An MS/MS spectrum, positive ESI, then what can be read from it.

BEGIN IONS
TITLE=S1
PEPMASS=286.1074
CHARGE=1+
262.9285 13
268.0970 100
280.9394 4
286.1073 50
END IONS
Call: C16H16NO4+; most likely C16H15NO4 as [M+H]+. No structure assigned. It comes off at 4.6 min.
Ranked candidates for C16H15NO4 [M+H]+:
Coumarin 343, O=C(O)c1cc2cc3c4c(c2oc1=O)CCCN4CCC3, p=46%
none of these, p=54%
Assigned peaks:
286.1073: C16H16NO4+ precursor
268.0970: C16H14NO3+ (H2O lost)

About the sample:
Acquired on: Q Exactive
Sample metadata: run type: pooled QC
Project: Pilot Data - Human Rheumatoid arthritis
